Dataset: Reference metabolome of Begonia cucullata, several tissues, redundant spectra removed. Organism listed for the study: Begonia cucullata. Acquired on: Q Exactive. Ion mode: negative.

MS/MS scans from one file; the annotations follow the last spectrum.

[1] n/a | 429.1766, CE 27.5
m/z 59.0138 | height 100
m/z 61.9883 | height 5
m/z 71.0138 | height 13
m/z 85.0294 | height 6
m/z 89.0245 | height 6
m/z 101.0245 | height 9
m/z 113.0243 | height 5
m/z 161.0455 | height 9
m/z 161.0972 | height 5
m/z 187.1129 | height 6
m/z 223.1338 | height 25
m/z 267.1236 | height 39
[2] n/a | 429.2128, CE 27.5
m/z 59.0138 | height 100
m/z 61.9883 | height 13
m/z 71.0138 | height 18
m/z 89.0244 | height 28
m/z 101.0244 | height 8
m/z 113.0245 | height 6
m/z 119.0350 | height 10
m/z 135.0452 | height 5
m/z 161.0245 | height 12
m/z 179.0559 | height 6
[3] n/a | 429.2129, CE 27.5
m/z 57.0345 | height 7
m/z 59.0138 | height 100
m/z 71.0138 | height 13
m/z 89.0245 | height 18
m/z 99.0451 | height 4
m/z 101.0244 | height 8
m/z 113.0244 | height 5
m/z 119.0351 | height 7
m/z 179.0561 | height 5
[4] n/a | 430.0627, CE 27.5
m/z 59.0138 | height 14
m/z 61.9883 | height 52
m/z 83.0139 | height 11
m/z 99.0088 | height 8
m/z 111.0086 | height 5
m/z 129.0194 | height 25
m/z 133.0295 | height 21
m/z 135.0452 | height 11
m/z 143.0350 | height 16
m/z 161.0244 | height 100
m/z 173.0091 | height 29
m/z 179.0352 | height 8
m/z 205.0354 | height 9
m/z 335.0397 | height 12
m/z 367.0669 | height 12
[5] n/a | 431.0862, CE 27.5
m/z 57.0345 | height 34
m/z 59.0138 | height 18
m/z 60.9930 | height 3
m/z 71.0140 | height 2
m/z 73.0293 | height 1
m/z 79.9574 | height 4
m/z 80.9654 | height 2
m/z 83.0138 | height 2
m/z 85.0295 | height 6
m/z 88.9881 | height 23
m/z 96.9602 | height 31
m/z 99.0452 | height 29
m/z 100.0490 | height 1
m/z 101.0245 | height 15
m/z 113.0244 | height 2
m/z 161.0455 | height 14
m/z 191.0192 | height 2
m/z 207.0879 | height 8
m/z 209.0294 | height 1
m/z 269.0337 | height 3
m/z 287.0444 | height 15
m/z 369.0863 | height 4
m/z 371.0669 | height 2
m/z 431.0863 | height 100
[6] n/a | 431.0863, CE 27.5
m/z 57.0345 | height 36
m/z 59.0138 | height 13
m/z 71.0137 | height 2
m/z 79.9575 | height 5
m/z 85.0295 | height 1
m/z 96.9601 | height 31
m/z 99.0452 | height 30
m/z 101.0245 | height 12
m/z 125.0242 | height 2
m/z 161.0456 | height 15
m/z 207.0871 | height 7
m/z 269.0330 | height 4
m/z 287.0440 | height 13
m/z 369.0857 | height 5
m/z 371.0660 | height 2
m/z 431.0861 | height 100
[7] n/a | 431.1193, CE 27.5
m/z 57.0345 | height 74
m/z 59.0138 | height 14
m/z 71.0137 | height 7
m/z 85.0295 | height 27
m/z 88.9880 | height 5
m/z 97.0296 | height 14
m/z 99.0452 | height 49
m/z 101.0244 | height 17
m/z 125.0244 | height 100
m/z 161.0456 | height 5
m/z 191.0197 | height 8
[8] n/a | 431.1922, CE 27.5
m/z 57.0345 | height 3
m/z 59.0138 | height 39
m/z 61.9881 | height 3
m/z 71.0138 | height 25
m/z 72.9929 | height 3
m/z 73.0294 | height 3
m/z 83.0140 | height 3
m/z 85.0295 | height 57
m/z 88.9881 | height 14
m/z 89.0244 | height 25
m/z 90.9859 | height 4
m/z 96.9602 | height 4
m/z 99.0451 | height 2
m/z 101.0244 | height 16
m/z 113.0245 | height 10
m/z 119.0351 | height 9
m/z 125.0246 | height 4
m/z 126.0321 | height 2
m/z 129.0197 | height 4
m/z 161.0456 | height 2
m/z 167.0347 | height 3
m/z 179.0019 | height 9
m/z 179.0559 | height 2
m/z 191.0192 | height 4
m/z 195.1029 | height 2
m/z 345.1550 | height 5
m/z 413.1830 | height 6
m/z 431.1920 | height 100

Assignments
1 (429.1766): Likely formula C20H30O10 ([M-H]-, ion C20H29O10-).
Peak assignments: 59.0138: C2H3O2-; 71.0138: C3H3O2-; 85.0294: C4H5O2-; 89.0245: C3H5O3-; 101.0245: C4H5O3-; 113.0243: C5H5O3-; 161.0455: C6H9O5-; 161.0972: C11H13O-; 187.1129: C13H15O-; 223.1338: C13H19O3-; 267.1236: C14H19O5- loss of C6H10O5
2 (429.2128): Ion formula C21H33O9-; adduct and structure open.
Peak assignments: 59.0138: C2H3O2-; 71.0138: C3H3O2-; 89.0244: C3H5O3-; 101.0244: C4H5O3-; 113.0245: C5H5O3-; 119.0350: C4H7O4-; 135.0452: C8H7O2-; 161.0245: C9H5O3-; 179.0559: C6H11O6-
3 (429.2129): Likely formula C21H34O9 ([M-H]-, ion C21H33O9-).
Peak assignments: 57.0345: C3H5O-; 59.0138: C2H3O2-; 71.0138: C3H3O2-; 89.0245: C3H5O3-; 99.0451: C5H7O2-; 101.0244: C4H5O3-; 113.0244: C5H5O3-; 119.0351: C4H7O4-; 179.0561: C6H11O6-
4 (430.0627): Formula only (level 4): ion C16H16NO13-; adduct uncertain.
Peak assignments: 59.0138: C2H3O2-; 83.0139: C4H3O2-; 99.0088: C4H3O3-; 111.0086: C5H3O3-; 129.0194: C5H5O4-; 133.0295: C8H5O2-; 135.0452: C8H7O2-; 143.0350: C6H7O4-; 161.0244: C9H5O3-; 173.0091: C6H5O6-; 179.0352: C9H7O4-; 205.0354: C7H9O7-
5 (431.0862): Likely formula C14H24O13S ([M-H]-, ion C14H23O13S-).
Peak assignments: 57.0345: C3H5O-; 59.0138: C2H3O2-; 60.9930: CHO3-; 71.0140: C3H3O2-; 73.0293: C3H5O2-; 80.9654: HO3S-; 83.0138: C4H3O2-; 85.0295: C4H5O2-; 88.9881: C2HO4-; 96.9602: HO4S-; 99.0452: C5H7O2-; 101.0245: C4H5O3-; 113.0244: C5H5O3-; 161.0455: C6H9O5-; 191.0192: C6H7O7-; 207.0879: C8H15O6-; 269.0337: C8H13O8S- loss of C6H10O5; 287.0444: C8H15O9S- loss of C6H8O4; 369.0863: C13H21O10S- loss of CH2O3; 371.0669: C12H19O11S- loss of C2H4O2; 431.0863: C14H23O13S- precursor
6 (431.0863): Likely formula C14H24O13S ([M-H]-, ion C14H23O13S-).
Peak assignments: 57.0345: C3H5O-; 59.0138: C2H3O2-; 71.0137: C3H3O2-; 85.0295: C4H5O2-; 96.9601: HO4S-; 99.0452: C5H7O2-; 101.0245: C4H5O3-; 125.0242: C6H5O3-; 161.0456: C6H9O5-; 207.0871: C8H15O6-; 287.0440: C8H15O9S- loss of C6H8O4; 371.0660: C12H19O11S- loss of C2H4O2; 431.0861: C14H23O13S- precursor
7 (431.1193): Level 2: Licoagroside B | C18H24O12 | [M-H]- | Cc1occc(=O)c1OC1OC(COC(=O)CC(C)(O)CC(=O)O)C(O)C(O)C1O A positional isomer or stereoisomer could give the same spectrum.
Peak assignments: 57.0345: C3H5O-; 59.0138: C2H3O2-; 71.0137: C3H3O2-; 85.0295: C4H5O2-; 97.0296: C5H5O2-; 99.0452: C5H7O2-; 101.0244: C4H5O3-; 125.0244: C6H5O3-; 161.0456: C6H9O5-
8 (431.1922): Likely formula C20H32O10 ([M-H]-, ion C20H31O10-).
Peak assignments: 57.0345: C3H5O-; 59.0138: C2H3O2-; 71.0138: C3H3O2-; 72.9929: C2HO3-; 73.0294: C3H5O2-; 83.0140: C4H3O2-; 85.0295: C4H5O2-; 88.9881: C2HO4-; 89.0244: C3H5O3-; 99.0451: C5H7O2-; 101.0244: C4H5O3-; 113.0245: C5H5O3-; 119.0351: C4H7O4-; 125.0246: C6H5O3-; 129.0197: C5H5O4-; 161.0456: C6H9O5-; 167.0347: C8H7O4-; 179.0559: C6H11O6-; 191.0192: C6H7O7-; 195.1029: C11H15O3-; 413.1830: C20H29O9- loss of H2O; 431.1920: C20H31O10- precursor
